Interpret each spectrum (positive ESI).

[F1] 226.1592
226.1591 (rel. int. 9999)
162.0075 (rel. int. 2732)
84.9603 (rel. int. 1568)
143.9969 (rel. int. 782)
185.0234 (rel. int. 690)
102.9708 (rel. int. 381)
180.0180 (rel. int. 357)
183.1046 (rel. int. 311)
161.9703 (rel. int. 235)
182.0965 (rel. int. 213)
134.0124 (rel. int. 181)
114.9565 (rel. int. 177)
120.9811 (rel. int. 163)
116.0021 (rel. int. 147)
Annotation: No annotation. Eluted at 6.7 min.

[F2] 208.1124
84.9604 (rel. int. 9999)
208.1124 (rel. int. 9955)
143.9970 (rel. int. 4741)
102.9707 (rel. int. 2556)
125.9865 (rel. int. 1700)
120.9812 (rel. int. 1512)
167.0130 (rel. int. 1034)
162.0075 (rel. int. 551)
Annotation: Unassigned. Eluted at 6.2 min.

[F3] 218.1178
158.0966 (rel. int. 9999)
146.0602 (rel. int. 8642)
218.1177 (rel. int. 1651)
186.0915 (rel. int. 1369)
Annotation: Ion formula C13H16NO2+; adduct and structure open. Confidence 1.00. Eluted at 6.9 min.
Peaks: m/z 218.1177 C13H16NO2+ precursor; m/z 186.0915 C12H12NO+ loss of CH4O; m/z 158.0966 C11H12N+ loss of C2H4O2; m/z 146.0602 C9H8NO+ loss of C4H8O

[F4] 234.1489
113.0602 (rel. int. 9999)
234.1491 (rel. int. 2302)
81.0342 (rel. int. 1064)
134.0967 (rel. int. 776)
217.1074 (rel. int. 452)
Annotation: Ion formula C14H20NO2+; adduct and structure open. Confidence 1.00. Eluted at 6.2 min.
Peaks: m/z 234.1491 C14H20NO2+ precursor; m/z 134.0967 C9H12N+ loss of C5H8O2; m/z 113.0602 C6H9O2+ loss of C8H11N; m/z 81.0342 C5H5O+ loss of C9H15NO

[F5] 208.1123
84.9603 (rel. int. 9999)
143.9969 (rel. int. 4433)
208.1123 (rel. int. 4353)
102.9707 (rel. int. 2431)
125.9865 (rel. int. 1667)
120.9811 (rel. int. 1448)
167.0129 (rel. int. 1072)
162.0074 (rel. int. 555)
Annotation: Not annotated. Eluted at 6.0 min.

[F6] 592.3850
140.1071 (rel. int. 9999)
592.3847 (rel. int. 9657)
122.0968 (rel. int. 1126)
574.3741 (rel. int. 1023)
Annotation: Ion formula C33H54NO8+; adduct and structure open. Confidence 0.91. Eluted at 6.0 min.
Peaks: m/z 592.3847 C33H54NO8+ precursor; m/z 574.3741 C33H52NO7+ loss of H2O; m/z 140.1071 C8H14NO+; m/z 122.0968 C8H12N+

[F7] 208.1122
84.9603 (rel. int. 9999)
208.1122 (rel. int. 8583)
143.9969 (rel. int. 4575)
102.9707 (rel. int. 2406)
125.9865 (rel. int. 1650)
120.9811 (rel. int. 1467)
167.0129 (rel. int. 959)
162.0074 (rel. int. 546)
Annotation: No annotation. Eluted at 6.0 min.

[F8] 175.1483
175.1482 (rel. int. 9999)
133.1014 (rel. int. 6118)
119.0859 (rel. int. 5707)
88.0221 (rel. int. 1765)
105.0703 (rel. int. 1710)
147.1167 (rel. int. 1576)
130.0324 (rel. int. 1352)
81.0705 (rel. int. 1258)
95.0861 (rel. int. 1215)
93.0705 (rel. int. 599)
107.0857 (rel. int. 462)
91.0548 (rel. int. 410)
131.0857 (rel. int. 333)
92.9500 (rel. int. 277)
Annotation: Ion formula C13H19+; adduct and structure open. Confidence 1.00. Eluted at 6.9 min.
Peaks: m/z 175.1482 C13H19+ precursor; m/z 147.1167 C11H15+ loss of C2H4; m/z 133.1014 C10H13+ loss of C3H6; m/z 131.0857 C10H11+ loss of C3H8; m/z 119.0859 C9H11+ loss of C4H8; m/z 107.0857 C8H11+ loss of C5H8; m/z 105.0703 C8H9+ loss of C5H10; m/z 95.0861 C7H11+ loss of C6H8; m/z 93.0705 C7H9+ loss of C6H10; m/z 91.0548 C7H7+ loss of C6H12; m/z 81.0705 C6H9+ loss of C7H10

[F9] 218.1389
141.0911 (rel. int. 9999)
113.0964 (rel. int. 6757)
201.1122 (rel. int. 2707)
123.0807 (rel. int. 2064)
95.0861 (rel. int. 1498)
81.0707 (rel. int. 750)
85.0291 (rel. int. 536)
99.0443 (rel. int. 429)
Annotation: Ion formula C10H20NO4+; adduct and structure open. Confidence 1.00. Eluted at 6.0 min.
Peaks: m/z 201.1122 C10H17O4+ loss of NH3; m/z 141.0911 C8H13O2+ loss of C2H7NO2; m/z 123.0807 C8H11O+ loss of C2H9NO3; m/z 113.0964 C7H13O+ loss of C3H7NO3; m/z 99.0443 C5H7O2+ loss of C5H13NO2; m/z 95.0861 C7H11+ loss of C3H9NO4; m/z 85.0291 C4H5O2+ loss of C6H15NO2; m/z 81.0707 C6H9+ loss of C4H11NO4

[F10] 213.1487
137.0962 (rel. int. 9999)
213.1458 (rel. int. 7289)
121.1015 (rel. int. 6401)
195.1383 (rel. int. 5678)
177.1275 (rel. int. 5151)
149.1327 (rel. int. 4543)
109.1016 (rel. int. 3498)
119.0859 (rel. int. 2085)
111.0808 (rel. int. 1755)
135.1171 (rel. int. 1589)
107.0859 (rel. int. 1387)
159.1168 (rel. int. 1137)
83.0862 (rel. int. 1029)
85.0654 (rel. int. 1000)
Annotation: Unknown. Eluted at 6.8 min.

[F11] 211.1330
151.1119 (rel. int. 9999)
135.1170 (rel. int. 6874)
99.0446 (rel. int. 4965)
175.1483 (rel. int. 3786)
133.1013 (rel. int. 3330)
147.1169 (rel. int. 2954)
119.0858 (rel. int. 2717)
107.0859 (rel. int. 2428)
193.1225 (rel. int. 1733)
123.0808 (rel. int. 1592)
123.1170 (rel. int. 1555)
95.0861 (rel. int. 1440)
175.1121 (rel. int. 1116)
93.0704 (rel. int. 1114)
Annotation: Ion formula C12H19O3+; adduct and structure open. Confidence 1.00. Eluted at 7.0 min.
Peaks: m/z 193.1225 C12H17O2+ loss of H2O; m/z 175.1121 C12H15O+ loss of 2 H2O; m/z 151.1119 C10H15O+ loss of C2H4O2; m/z 147.1169 C11H15+ loss of CH2O2 + H2O; m/z 135.1170 C10H15+ loss of C2H4O3; m/z 133.1013 C10H13+ loss of C2H6O3; m/z 123.1170 C9H15+ loss of C3H4O3; m/z 123.0808 C8H11O+ loss of C4H8O2; m/z 119.0858 C9H11+ loss of C3H8O3; m/z 107.0859 C8H11+ loss of C4H8O3; m/z 99.0446 C5H7O2+ loss of C7H12O; m/z 95.0861 C7H11+ loss of C5H8O3; m/z 93.0704 C7H9+ loss of C5H10O3

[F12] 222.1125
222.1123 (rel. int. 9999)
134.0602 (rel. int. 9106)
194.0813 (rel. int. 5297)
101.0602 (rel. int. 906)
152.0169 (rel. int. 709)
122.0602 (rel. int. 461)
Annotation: Ion formula C12H16NO3+; adduct and structure open. Confidence 1.00. Eluted at 7.1 min.
Peaks: m/z 222.1123 C12H16NO3+ precursor; m/z 194.0813 C10H12NO3+ loss of C2H4; m/z 134.0602 C8H8NO+ loss of C4H8O2; m/z 122.0602 C7H8NO+ loss of C5H8O2; m/z 101.0602 C5H9O2+ loss of C7H7NO

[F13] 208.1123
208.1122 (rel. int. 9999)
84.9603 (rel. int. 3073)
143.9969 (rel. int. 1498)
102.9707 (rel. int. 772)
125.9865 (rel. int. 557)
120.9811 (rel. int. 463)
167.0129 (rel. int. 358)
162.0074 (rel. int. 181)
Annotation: No confident match or formula. Eluted at 6.1 min.

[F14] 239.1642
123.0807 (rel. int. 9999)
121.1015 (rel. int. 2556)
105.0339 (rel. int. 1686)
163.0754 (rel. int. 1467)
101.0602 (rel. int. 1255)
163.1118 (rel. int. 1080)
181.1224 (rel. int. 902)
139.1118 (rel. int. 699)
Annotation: Ion formula C14H23O3+; adduct and structure open. Confidence 0.97. Eluted at 7.1 min.
Peaks: m/z 181.1224 C11H17O2+ loss of C3H6O; m/z 163.1118 C11H15O+ loss of C3H8O2; m/z 139.1118 C9H15O+ loss of C5H8O2; m/z 123.0807 C8H11O+ loss of C6H12O2; m/z 121.1015 C9H13+ loss of C5H10O3; m/z 105.0339 C7H5O+ loss of C7H18O2; m/z 101.0602 C5H9O2+ loss of C9H14O

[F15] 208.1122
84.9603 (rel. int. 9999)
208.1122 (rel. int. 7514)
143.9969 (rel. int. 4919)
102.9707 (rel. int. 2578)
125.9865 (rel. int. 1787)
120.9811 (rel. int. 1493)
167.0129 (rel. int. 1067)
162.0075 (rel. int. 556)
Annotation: No confident match or formula. Eluted at 5.9 min.

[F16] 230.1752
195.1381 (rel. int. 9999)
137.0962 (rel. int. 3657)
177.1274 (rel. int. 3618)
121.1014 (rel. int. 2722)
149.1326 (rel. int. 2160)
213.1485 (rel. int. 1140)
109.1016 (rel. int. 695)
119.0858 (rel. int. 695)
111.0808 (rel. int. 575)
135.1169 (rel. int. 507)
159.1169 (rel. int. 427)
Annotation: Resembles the [M+NH4]+ spectrum of 2-((1S)-1-Hydroxypentyl)-4-methoxy-2,3-dihydropyran-6-one (CCCCC(O)C1CC(OC)=CC(=O)O1, m/z 232.1543); the precursor differs by +CH2 -O. 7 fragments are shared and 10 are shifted. Formula C12H20O3, [M+NH4]+. Treat the relationship as a lead only. Eluted at 6.8 min.
Peaks: m/z 213.1485 C12H21O3+ loss of NH3; m/z 195.1381 C12H19O2+ loss of H2O + NH3; m/z 177.1274 C12H17O+ loss of 2 H2O + NH3; m/z 149.1326 C11H17+ loss of CH7NO3; m/z 137.0962 C9H13O+ loss of C3H11NO2; m/z 135.1169 C10H15+ loss of C2H9NO3; m/z 121.1014 C9H13+ loss of C3H11NO3; m/z 119.0858 C9H11+ loss of C3H13NO3; m/z 111.0808 C7H11O+ loss of C5H13NO2; m/z 109.1016 C8H13+ loss of C4H11NO3

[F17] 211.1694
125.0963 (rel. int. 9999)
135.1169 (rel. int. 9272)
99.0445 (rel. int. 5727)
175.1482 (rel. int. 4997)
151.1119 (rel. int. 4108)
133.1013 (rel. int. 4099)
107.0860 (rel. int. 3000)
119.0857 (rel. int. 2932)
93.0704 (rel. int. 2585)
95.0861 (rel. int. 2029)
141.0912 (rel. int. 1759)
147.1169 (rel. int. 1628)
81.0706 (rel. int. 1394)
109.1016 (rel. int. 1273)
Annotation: C13H23O2+; most likely C13H22O2 as [M+H]+. No structure assigned. Confidence 0.97. Eluted at 7.0 min.
Peaks: m/z 175.1482 C13H19+ loss of 2 H2O; m/z 151.1119 C10H15O+ loss of C3H8O; m/z 147.1169 C11H15+ loss of C2H8O2; m/z 141.0912 C8H13O2+ loss of C5H10; m/z 135.1169 C10H15+ loss of C3H8O2; m/z 133.1013 C10H13+ loss of C3H10O2; m/z 125.0963 C8H13O+ loss of C5H10O; m/z 109.1016 C8H13+ loss of C5H10O2; m/z 107.0860 C8H11+ loss of C5H12O2; m/z 99.0445 C5H7O2+ loss of C8H16; m/z 95.0861 C7H11+ loss of C6H12O2; m/z 93.0704 C7H9+ loss of C6H14O2; m/z 81.0706 C6H9+ loss of C7H14O2

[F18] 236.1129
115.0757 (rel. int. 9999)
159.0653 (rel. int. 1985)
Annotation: Ion formula C9H18NO6+; adduct and structure open. Confidence 1.00. Eluted at 5.7 min.
Peaks: m/z 159.0653 C7H11O4+ loss of C2H7NO2; m/z 115.0757 C6H11O2+ loss of C3H7NO4

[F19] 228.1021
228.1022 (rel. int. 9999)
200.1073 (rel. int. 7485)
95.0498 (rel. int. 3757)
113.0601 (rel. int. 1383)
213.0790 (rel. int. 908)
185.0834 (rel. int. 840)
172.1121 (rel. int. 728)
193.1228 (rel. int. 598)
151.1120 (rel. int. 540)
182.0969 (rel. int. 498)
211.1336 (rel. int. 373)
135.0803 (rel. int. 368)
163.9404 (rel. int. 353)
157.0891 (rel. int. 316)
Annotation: Ion formula C14H14NO2+; adduct and structure open. Confidence 0.99. Eluted at 6.3 min.
Peaks: m/z 228.1022 C14H14NO2+ precursor; m/z 213.0790 C13H11NO2+•; m/z 200.1073 C13H14NO+ loss of CO; m/z 185.0834 C12H11NO+•; m/z 182.0969 C13H12N+ loss of CH2O2; m/z 172.1121 C12H14N+ loss of C2O2; m/z 135.0803 C9H11O+ loss of C5H3NO; m/z 113.0601 C6H9O2+ loss of C8H5N; m/z 95.0498 C6H7O+ loss of C8H7NO

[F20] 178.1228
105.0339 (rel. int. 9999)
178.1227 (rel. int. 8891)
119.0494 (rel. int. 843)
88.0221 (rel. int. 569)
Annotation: Ion formula C11H16NO+; adduct and structure open. Confidence 1.00. Eluted at 6.7 min.
Peaks: m/z 178.1227 C11H16NO+ precursor; m/z 119.0494 C8H7O+ loss of C3H9N; m/z 105.0339 C7H5O+ loss of C4H11N

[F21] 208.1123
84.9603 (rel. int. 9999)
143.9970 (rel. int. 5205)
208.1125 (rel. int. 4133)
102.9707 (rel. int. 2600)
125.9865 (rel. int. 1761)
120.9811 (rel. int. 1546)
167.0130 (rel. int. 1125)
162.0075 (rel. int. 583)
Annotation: No confident match or formula. Eluted at 6.3 min.

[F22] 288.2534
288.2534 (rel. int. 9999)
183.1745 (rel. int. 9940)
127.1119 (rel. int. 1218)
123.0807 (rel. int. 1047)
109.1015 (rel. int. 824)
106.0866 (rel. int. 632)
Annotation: Ion formula C16H34NO3+; adduct and structure open. Confidence 1.00. Eluted at 6.8 min.
Peaks: m/z 288.2534 C16H34NO3+ precursor; m/z 183.1745 C12H23O+ loss of C4H11NO2; m/z 127.1119 C8H15O+ loss of C8H19NO2; m/z 123.0807 C8H11O+ loss of C8H23NO2; m/z 109.1015 C8H13+ loss of C8H21NO3; m/z 106.0866 C4H12NO2+ loss of C12H22O

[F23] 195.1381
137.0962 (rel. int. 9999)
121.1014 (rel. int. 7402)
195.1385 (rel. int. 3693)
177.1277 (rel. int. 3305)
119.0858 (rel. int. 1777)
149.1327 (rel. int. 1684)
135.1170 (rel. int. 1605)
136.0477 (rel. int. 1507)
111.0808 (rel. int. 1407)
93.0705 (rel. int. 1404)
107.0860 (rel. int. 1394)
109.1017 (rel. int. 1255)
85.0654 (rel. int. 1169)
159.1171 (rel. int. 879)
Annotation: Ion formula C12H19O2+; adduct and structure open. Confidence 1.00. Eluted at 6.7 min.
Peaks: m/z 195.1385 C12H19O2+ precursor; m/z 177.1277 C12H17O+ loss of H2O; m/z 159.1171 C12H15+ loss of 2 H2O; m/z 149.1327 C11H17+ loss of CH2O2; m/z 137.0962 C9H13O+ loss of C3H6O; m/z 135.1170 C10H15+ loss of C2H4O2; m/z 121.1014 C9H13+ loss of C3H6O2; m/z 119.0858 C9H11+ loss of C3H8O2; m/z 111.0808 C7H11O+ loss of C5H8O; m/z 109.1017 C8H13+ loss of C4H6O2; m/z 107.0860 C8H11+ loss of C4H8O2; m/z 93.0705 C7H9+ loss of C5H10O2; m/z 85.0654 C5H9O+ loss of C7H10O

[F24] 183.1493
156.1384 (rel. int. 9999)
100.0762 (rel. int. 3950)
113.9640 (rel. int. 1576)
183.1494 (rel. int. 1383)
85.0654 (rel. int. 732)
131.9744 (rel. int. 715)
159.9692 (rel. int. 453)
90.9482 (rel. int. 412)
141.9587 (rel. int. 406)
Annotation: C10H19N2O+; most likely C10H18N2O as [M+H]+. No structure assigned. Confidence 0.95. Eluted at 5.7 min.
Peaks: m/z 183.1494 C10H19N2O+ precursor; m/z 156.1384 C9H18NO+ loss of HCN; m/z 100.0762 C5H10NO+ loss of C5H9N; m/z 85.0654 C5H9O+ loss of C5H10N2

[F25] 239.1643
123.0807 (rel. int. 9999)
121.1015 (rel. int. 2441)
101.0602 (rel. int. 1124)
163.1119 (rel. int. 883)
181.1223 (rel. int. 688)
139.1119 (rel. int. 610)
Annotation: Ion formula C14H23O3+; adduct and structure open. Confidence 0.97. Eluted at 6.8 min.
Peaks: m/z 181.1223 C11H17O2+ loss of C3H6O; m/z 163.1119 C11H15O+ loss of C3H8O2; m/z 139.1119 C9H15O+ loss of C5H8O2; m/z 123.0807 C8H11O+ loss of C6H12O2; m/z 121.1015 C9H13+ loss of C5H10O3; m/z 101.0602 C5H9O2+ loss of C9H14O

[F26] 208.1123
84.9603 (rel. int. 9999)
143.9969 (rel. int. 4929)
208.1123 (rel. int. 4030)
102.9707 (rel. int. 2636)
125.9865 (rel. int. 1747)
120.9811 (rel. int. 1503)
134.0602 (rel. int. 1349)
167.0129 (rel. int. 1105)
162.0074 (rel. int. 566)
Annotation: Unassigned. Eluted at 6.9 min.

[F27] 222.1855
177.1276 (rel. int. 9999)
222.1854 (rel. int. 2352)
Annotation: Ion formula C14H24NO+; adduct and structure open. Confidence 0.99. Eluted at 6.2 min.
Peaks: m/z 222.1854 C14H24NO+ precursor; m/z 177.1276 C12H17O+ loss of C2H7N

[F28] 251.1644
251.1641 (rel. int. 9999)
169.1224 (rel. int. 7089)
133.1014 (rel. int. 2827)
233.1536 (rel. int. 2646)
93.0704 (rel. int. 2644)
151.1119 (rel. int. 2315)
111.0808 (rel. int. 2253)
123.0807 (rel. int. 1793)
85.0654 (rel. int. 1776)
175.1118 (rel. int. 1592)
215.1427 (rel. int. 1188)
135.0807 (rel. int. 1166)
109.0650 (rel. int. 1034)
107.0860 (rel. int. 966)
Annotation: Ion formula C15H23O3+; adduct and structure open. Confidence 1.00. Eluted at 6.4 min.
Peaks: m/z 251.1641 C15H23O3+ precursor; m/z 233.1536 C15H21O2+ loss of H2O; m/z 215.1427 C15H19O+ loss of 2 H2O; m/z 175.1118 C12H15O+ loss of C3H8O2; m/z 169.1224 C10H17O2+ loss of C5H6O; m/z 151.1119 C10H15O+ loss of C5H8O2; m/z 135.0807 C9H11O+ loss of C6H12O2; m/z 133.1014 C10H13+ loss of C5H10O3; m/z 123.0807 C8H11O+ loss of C7H12O2; m/z 111.0808 C7H11O+ loss of C8H12O2; m/z 109.0650 C7H9O+ loss of C8H14O2; m/z 107.0860 C8H11+ loss of C7H12O3; m/z 93.0704 C7H9+ loss of C8H14O3; m/z 85.0654 C5H9O+ loss of C10H14O2

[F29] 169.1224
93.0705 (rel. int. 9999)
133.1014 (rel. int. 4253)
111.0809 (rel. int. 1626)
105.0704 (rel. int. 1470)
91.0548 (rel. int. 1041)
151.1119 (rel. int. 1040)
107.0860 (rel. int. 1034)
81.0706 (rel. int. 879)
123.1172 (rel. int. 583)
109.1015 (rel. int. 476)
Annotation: C10H17O2+; most likely C10H16O2 as [M+H]+. No structure assigned. Confidence 0.85. Eluted at 6.2 min.
Peaks: m/z 151.1119 C10H15O+ loss of H2O; m/z 133.1014 C10H13+ loss of 2 H2O; m/z 123.1172 C9H15+ loss of CH2O2; m/z 111.0809 C7H11O+ loss of C3H6O; m/z 109.1015 C8H13+ loss of C2H4O2; m/z 107.0860 C8H11+ loss of C2H6O2; m/z 105.0704 C8H9+ loss of C2H8O2; m/z 93.0705 C7H9+ loss of C3H8O2; m/z 91.0548 C7H7+ loss of C3H10O2; m/z 81.0706 C6H9+ loss of C4H8O2

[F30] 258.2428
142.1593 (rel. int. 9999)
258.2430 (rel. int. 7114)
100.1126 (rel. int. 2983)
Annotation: C15H32NO2+; most likely C15H31NO2 as [M+H]+. No structure assigned. Confidence 0.93. Eluted at 6.8 min.
Peaks: m/z 258.2430 C15H32NO2+ precursor; m/z 142.1593 C9H20N+ loss of C6H12O2; m/z 100.1126 C6H14N+ loss of C9H18O2

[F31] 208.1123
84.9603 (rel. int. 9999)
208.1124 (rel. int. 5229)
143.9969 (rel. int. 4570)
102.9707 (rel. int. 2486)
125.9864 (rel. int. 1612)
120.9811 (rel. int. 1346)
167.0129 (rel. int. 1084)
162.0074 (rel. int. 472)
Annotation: Not annotated. Eluted at 7.0 min.

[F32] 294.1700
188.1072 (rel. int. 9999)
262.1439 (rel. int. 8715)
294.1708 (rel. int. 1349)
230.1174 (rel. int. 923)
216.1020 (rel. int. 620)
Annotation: Ion formula C16H24NO4+; adduct and structure open. Confidence 0.95. Eluted at 7.2 min.
Peaks: m/z 294.1708 C16H24NO4+ precursor; m/z 262.1439 C15H20NO3+ loss of CH4O; m/z 230.1174 C14H16NO2+ loss of C2H8O2; m/z 216.1020 C13H14NO2+ loss of C3H10O2; m/z 188.1072 C12H14NO+ loss of C4H10O3

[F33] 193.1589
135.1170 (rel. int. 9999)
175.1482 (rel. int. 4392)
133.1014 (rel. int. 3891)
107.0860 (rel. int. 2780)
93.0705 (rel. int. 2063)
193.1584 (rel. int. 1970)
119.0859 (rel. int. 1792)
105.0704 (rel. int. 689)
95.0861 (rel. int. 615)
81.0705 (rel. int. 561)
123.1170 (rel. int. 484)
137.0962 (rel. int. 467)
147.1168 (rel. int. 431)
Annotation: C13H21O+; most likely C13H20O as [M+H]+. No structure assigned. Confidence 0.79. Eluted at 7.0 min.
Peaks: m/z 193.1584 C13H21O+ precursor; m/z 175.1482 C13H19+ loss of H2O; m/z 147.1168 C11H15+ loss of C2H6O; m/z 137.0962 C9H13O+ loss of C4H8; m/z 135.1170 C10H15+ loss of C3H6O; m/z 133.1014 C10H13+ loss of C3H8O; m/z 123.1170 C9H15+ loss of C4H6O; m/z 119.0859 C9H11+ loss of C4H10O; m/z 107.0860 C8H11+ loss of C5H10O; m/z 105.0704 C8H9+ loss of C5H12O; m/z 95.0861 C7H11+ loss of C6H10O; m/z 93.0705 C7H9+ loss of C6H12O; m/z 81.0705 C6H9+ loss of C7H12O
Ranked candidates for C13H20O [M+H]+: Ionone, CC(=O)C=CC1C(C)=CCCC1(C)C, p=10%; 1-(3-methyl-6-prop-1-en-2-ylcyclohex-2-en-1-yl)propan-2-one, C=C(C)C1CCC(C)=CC1CC(C)=O, p=5%; pseudoionone, CC(=O)C=CC=C(C)CCC=C(C)C, p=4%; other, p=81%

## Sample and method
Source given for the study: environmental samples
Mass spectrometer: Q Exactive
Study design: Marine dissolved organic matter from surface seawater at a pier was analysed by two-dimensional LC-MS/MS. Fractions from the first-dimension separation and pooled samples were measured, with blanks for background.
Sample metadata: material: seawater dissolved organic matter; method: acidic mobile phase; setting: surface seawater, pier
Project: 2D-DOM I
Accession: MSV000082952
